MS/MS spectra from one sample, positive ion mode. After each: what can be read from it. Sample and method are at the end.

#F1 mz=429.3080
(86.0967 : 999) <C5H12N+>, (110.0716 : 285) <C5H8N3+>, (120.0819 : 444) <C8H10N+>, (129.1026 : 376) <C6H13N2O+>, (136.0764 : 470) <C8H10NO+>, (159.1123 : 194), (171.1509 : 256) <C9H19N2O+>, (187.1105 : 229) <C11H13N3+•>, (199.1469 : 168) <C10H19N2O2+>, (199.1807 : 639) <C11H23N2O+>, (227.1771 : 269) <C12H23N2O2+>, (229.1570 : 263) <C11H21N2O3+>, (273.1273 : 257), (284.1252 : 239)
Assignment: C21H41N4O5+; most likely C21H40N4O5 as [M+H]+. No structure assigned. Confidence 0.94. It comes off at 3.6 min.

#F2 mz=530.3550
(86.0969 : 196) <C5H12N+>, (101.0712 : 28), (142.1233 : 30), (187.1452 : 999) <C9H19N2O2+>, (188.1488 : 103), (199.1818 : 192) <C11H23N2O+>, (200.1849 : 28), (203.1402 : 119) <C9H19N2O3+>, (215.1405 : 727) <C10H19N2O3+>, (216.1426 : 85), (227.1764 : 159) <C12H23N2O2+>, (316.2242 : 48) <C15H30N3O4+>, (328.2240 : 201) <C16H30N3O4+>, (329.2272 : 25)
Assignment: C25H48N5O7+; most likely C25H47N5O7 as [M+H]+. No structure assigned. Confidence 0.99. It comes off at 3.7 min.

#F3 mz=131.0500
(77.0401 : 534) <C6H5+>, (78.0411 : 59), (78.9987 : 39), (95.0498 : 514), (102.0478 : 131) <C8H6+•>, (103.0549 : 999) <C8H7+>, (104.0574 : 99), (105.0453 : 998), (106.0482 : 74)
Assignment: The ion is C9H7O+. Confidence 1.00. It comes off at 3.7 min.

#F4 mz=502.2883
(84.0443 : 199) <C4H6NO+>, (86.0976 : 425) <C5H12N+>, (102.0560 : 182) <C4H8NO2+>, (120.0812 : 236) <C8H10N+>, (146.1185 : 320) <C7H16NO2+>, (157.0622 : 189) <C6H9N2O3+>, (181.0626 : 184) <C8H9N2O3+>, (199.0724 : 470) <C8H11N2O4+>, (209.0574 : 223) <C9H9N2O4+>, (216.0990 : 267) <C8H14N3O4+>, (226.0840 : 733) <C9H12N3O4+>, (244.0940 : 999) <C9H14N3O5+>, (259.2029 : 203) <C13H27N2O3+>, (294.1446 : 326)
Assignment: C22H40N5O8+; most likely C22H39N5O8 as [M+H]+. No structure assigned. Class: Polypeptides. Confidence 0.94. It comes off at 3.9 min.

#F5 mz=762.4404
(233.1660 : 549) <C14H21N2O+>, (240.0989 : 204), (242.1510 : 257) <C11H20N3O3+>, (243.1357 : 500), (258.1099 : 179), (260.1621 : 402), (261.1613 : 999) <C15H21N2O2+>, (262.1644 : 199), (371.1938 : 300), (374.2448 : 310), (389.2047 : 174), (503.2876 : 239), (631.3463 : 170) <C31H47N6O8+>, (762.4420 : 272) <C37H60N7O10+ precursor>
Assignment: C37H60N7O10+; most likely C37H59N7O10 as [M+H]+. No structure assigned. Confidence 0.97. It comes off at 4.2 min.

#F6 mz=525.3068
(72.0814 : 109) <C4H10N+>, (86.0969 : 294) <C5H12N+>, (120.0816 : 999) <C8H10N+>, (121.0855 : 66), (136.0770 : 50) <C8H10NO+>, (166.0872 : 141) <C9H12NO2+>, (185.1652 : 94) <C10H21N2O+>, (213.1602 : 67) <C11H21N2O2+>, (219.1499 : 852) <C13H19N2O+>, (220.1522 : 123), (247.1443 : 336) <C14H19N2O2+>, (248.1497 : 98), (279.1696 : 340) <C10H23N4O5+>, (523.3130 : 52)
Assignment: C29H41N4O5+; most likely C29H40N4O5 as [M+H]+. No structure assigned. Confidence 0.98. It comes off at 4.5 min.
Possible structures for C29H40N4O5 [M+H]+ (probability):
CC(C)CC(NC(=O)C(NC(=O)C(N)Cc1ccccc1)C(C)C)C(=O)NC(Cc1ccccc1)C(=O)O (in silico), p=0.18
CCC(C)C(NC(=O)C(NC(=O)C(N)Cc1ccccc1)C(C)C)C(=O)NC(Cc1ccccc1)C(=O)O (in silico), p=0.05
not listed, p=0.77

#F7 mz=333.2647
(81.0700 : 650) <C6H9+>, (93.0706 : 372) <C7H9+>, (95.0862 : 999) <C7H11+>, (107.0850 : 322) <C8H11+>, (109.1019 : 928) <C8H13+>, (121.1012 : 421) <C9H13+>, (123.1179 : 242) <C9H15+>, (133.1022 : 242), (135.1181 : 635) <C10H15+>, (147.1189 : 258) <C11H15+>, (149.1331 : 240) <C11H17+>, (161.1342 : 273) <C12H17+>, (261.2232 : 523) <C18H29O+>, (279.2333 : 799) <C18H31O2+>
Assignment: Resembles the [M+H]+ spectrum of 8-hydroxy-8-(3-octyloxiran-2-yl)octanoic acid (CCCCCCCCC1OC1C(O)CCCCCCC(=O)O, m/z 315.2530); the precursor differs by +H2O. (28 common, 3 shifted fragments) That gives C18H37O5+. The link is tentative. It comes off at 4.9 min.

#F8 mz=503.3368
(133.1017 : 405) <C10H13+>, (145.1029 : 366) <C11H13+>, (147.1176 : 355) <C11H15+>, (149.1333 : 345) <C11H17+>, (157.1012 : 370) <C12H13+>, (159.1194 : 645), (171.1172 : 353) <C13H15+>, (173.1340 : 999) <C13H17+>, (175.1500 : 553) <C13H19+>, (187.1486 : 690) <C14H19+>, (201.1291 : 351) <C14H17O+>, (201.1654 : 650) <C15H21+>, (221.1541 : 425) <C14H21O2+>, (467.3175 : 382) <C30H43O4+>
Assignment: C30H47O6+; most likely C30H46O6 as [M+H]+. No structure assigned. Confidence 0.75. It comes off at 5.2 min.

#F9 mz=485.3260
(95.0860 : 309) <C7H11+>, (111.0810 : 400), (119.0849 : 341), (121.1028 : 424) <C9H13+>, (133.1019 : 381) <C10H13+>, (147.1171 : 347) <C11H15+>, (159.1180 : 578) <C12H15+>, (161.1340 : 610) <C12H17+>, (173.1333 : 999) <C13H17+>, (175.1496 : 469) <C13H19+>, (187.1495 : 477) <C14H19+>, (189.1638 : 350) <C14H21+>, (201.1652 : 821) <C15H21+>, (219.1388 : 455) <C14H19O2+>
Assignment: Level 3: related to the [M+H-H2O]+ ion of arjunic acid, CC1(C)CCC2(C(=O)O)CCC3(C)C(=CCC4C5(C)CC(O)C(O)C(C)(C)C5CCC43C)C2C1O, with +O -H2 (+13.9793 Da). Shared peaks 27, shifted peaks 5. That gives C30H45O5+. The formula is firmer than the structure. It comes off at 5.2 min.

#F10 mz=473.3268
(119.0869 : 439) <C9H11+>, (145.1018 : 470) <C11H13+>, (147.1176 : 602) <C11H15+>, (149.0972 : 999) <C10H13O+>, (159.1186 : 861) <C12H15+>, (161.1340 : 521) <C12H17+>, (173.1335 : 740) <C13H17+>, (175.1499 : 597) <C13H19+>, (185.1329 : 833) <C14H17+>, (187.1493 : 938) <C14H19+>, (189.1284 : 428) <C13H17O+>, (191.1437 : 422) <C13H19O+>, (199.1496 : 631) <C15H19+>, (217.1618 : 448)
Assignment: C29H45O5+; most likely C29H44O5 as [M+H]+. No structure assigned. Confidence 0.85. It comes off at 5.4 min.

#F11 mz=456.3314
(85.0289 : 466) <C4H5O2+>, (95.0866 : 131) <C7H11+>, (121.1021 : 274) <C9H13+>, (133.1020 : 87) <C10H13+>, (135.1173 : 121) <C10H15+>, (144.1031 : 123) <C7H14NO2+>, (145.1025 : 106) <C11H13+>, (147.1183 : 108) <C11H15+>, (149.1333 : 175) <C11H17+>, (161.1345 : 125) <C12H17+>, (277.2170 : 335) <C18H29O2+>, (379.2486 : 97) <C22H35O5+>, (449.2592 : 154), (456.3315 : 999) <C25H46NO6+ precursor>
Assignment: [M+H]+ of CAR 18:2;O2, C25H45NO6 (rule-based lipid annotation). It comes off at 5.7 min.

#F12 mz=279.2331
(79.0546 : 294) <C6H7+>, (81.0708 : 718) <C6H9+>, (91.0542 : 250) <C7H7+>, (93.0706 : 525) <C7H9+>, (95.0862 : 999) <C7H11+>, (107.0867 : 422) <C8H11+>, (109.1020 : 488) <C8H13+>, (119.0871 : 233) <C9H11+>, (121.1021 : 485) <C9H13+>, (133.1023 : 243) <C10H13+>, (135.1174 : 441) <C10H15+>, (147.1175 : 240) <C11H15+>, (161.1334 : 219) <C12H17+>, (261.2224 : 272) <C18H29O+>
Assignment: The ion is C18H31O2+. Confidence 1.00. It comes off at 5.8 min.

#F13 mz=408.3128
(119.0866 : 184) <C9H11+>, (130.0874 : 155), (147.1187 : 448) <C11H15+>, (199.1481 : 220) <C15H19+>, (213.1647 : 195) <C16H21+>, (307.2440 : 236) <C23H31+>, (309.2551 : 312), (325.2539 : 999) <C23H33O+>, (326.2556 : 259), (335.2451 : 208) <C20H33NO3+•>, (353.2500 : 477), (354.2526 : 176), (355.2641 : 356) <C24H35O2+>, (371.2600 : 644)
Assignment: The ion is C24H42NO4+. Class: Steroids and steroid derivatives. Confidence 1.00. It comes off at 6.0 min.

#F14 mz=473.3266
(121.1021 : 300) <C9H13+>, (145.1011 : 200) <C11H13+>, (147.1198 : 255), (149.1334 : 355) <C11H17+>, (157.1005 : 188), (159.1197 : 274), (173.1343 : 263) <C13H17+>, (175.1505 : 196) <C13H19+>, (177.1648 : 999) <C13H21+>, (187.1496 : 240) <C14H19+>, (189.1655 : 193) <C14H21+>, (219.1397 : 220) <C14H19O2+>, (431.2488 : 185), (449.2582 : 268)
Assignment: C29H45O5+; most likely C29H44O5 as [M+H]+. No structure assigned. Confidence 0.91. It comes off at 6.2 min.

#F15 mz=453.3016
(95.0861 : 244) <C7H11+>, (109.1038 : 170), (111.0814 : 508) <C7H11O+>, (119.0861 : 163) <C9H11+>, (121.1011 : 177) <C9H13+>, (123.0816 : 999) <C8H11O+>, (133.1017 : 171) <C10H13+>, (135.1181 : 296) <C10H15+>, (161.1338 : 278) <C12H17+>, (163.1488 : 157) <C12H19+>, (173.1350 : 210), (175.1496 : 162) <C13H19+>, (189.1639 : 171) <C14H21+>, (191.1436 : 186) <C13H19O+>
Assignment: The ion is C29H41O4+. Confidence 0.97. It comes off at 6.6 min.

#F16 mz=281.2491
(81.0704 : 610) <C6H9+>, (83.0864 : 484) <C6H11+>, (93.0704 : 410) <C7H9+>, (95.0863 : 999) <C7H11+>, (97.1020 : 435) <C7H13+>, (105.0705 : 377) <C8H9+>, (107.0863 : 433) <C8H11+>, (109.1018 : 798) <C8H13+>, (119.0864 : 420) <C9H11+>, (121.1022 : 369) <C9H13+>, (133.1021 : 473) <C10H13+>, (135.1181 : 352) <C10H15+>, (147.1176 : 382) <C11H15+>, (149.1335 : 266) <C11H17+>
Assignment: The ion is C18H33O2+. Confidence 1.00. It comes off at 6.9 min.

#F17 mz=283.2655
(69.0708 : 554) <C5H9+>, (81.0711 : 667) <C6H9+>, (83.0867 : 570) <C6H11+>, (93.0706 : 594) <C7H9+>, (95.0866 : 732) <C7H11+>, (97.0656 : 489) <C6H9O+>, (97.1022 : 520) <C7H13+>, (107.0865 : 715) <C8H11+>, (109.1019 : 445) <C8H13+>, (111.0811 : 420) <C7H11O+>, (121.1026 : 794) <C9H13+>, (135.1185 : 999) <C10H15+>, (149.1340 : 689) <C11H17+>, (163.1494 : 394)
Assignment: C18H35O2+; most likely C18H34O2 as [M+H]+. No structure assigned. Confidence 0.86. It comes off at 7.4 min.

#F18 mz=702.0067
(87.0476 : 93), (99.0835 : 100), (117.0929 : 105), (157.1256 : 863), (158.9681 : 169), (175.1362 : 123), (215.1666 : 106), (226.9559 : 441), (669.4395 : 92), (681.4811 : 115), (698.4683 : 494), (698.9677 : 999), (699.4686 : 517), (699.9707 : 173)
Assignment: No annotation. It comes off at 10.2 min.

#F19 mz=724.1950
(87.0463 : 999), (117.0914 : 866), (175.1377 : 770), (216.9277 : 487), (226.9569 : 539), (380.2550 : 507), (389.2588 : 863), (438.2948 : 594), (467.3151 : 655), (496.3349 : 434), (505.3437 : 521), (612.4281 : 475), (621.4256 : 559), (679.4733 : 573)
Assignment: No confident match or formula. It comes off at 10.2 min.

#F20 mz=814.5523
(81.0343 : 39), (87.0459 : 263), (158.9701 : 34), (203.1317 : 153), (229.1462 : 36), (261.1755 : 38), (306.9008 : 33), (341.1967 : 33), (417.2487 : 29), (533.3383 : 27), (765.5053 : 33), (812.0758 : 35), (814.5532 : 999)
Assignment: Unknown. It comes off at 10.4 min.

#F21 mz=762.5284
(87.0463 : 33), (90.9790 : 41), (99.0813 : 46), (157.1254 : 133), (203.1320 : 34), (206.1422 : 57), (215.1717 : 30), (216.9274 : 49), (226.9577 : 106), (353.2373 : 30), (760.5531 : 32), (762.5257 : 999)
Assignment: Unknown. It comes off at 10.6 min.

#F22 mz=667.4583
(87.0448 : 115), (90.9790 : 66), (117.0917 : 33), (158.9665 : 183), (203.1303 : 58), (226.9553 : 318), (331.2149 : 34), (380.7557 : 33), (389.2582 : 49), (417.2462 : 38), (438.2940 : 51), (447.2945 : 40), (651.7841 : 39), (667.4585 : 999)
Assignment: No annotation. It comes off at 11.4 min.

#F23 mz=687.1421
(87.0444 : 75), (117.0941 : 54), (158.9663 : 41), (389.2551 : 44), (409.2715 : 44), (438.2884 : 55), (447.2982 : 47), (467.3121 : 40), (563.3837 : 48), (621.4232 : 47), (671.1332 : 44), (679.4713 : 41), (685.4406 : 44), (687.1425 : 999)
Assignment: Not annotated. It comes off at 11.8 min.

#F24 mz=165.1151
(66.0350 : 104) <C4H4N+>, (83.0613 : 55) <C4H7N2+>, (107.0611 : 999) <C6H7N2+>, (108.0644 : 77), (124.0879 : 671) <C6H10N3+>, (148.0880 : 151) <C8H10N3+>
Assignment: The ion is C8H13N4+. Confidence 1.00. It comes off at 12.2 min.

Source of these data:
Organism or sample type: Mus musculus
Mass spectrometer: maXis
Preparation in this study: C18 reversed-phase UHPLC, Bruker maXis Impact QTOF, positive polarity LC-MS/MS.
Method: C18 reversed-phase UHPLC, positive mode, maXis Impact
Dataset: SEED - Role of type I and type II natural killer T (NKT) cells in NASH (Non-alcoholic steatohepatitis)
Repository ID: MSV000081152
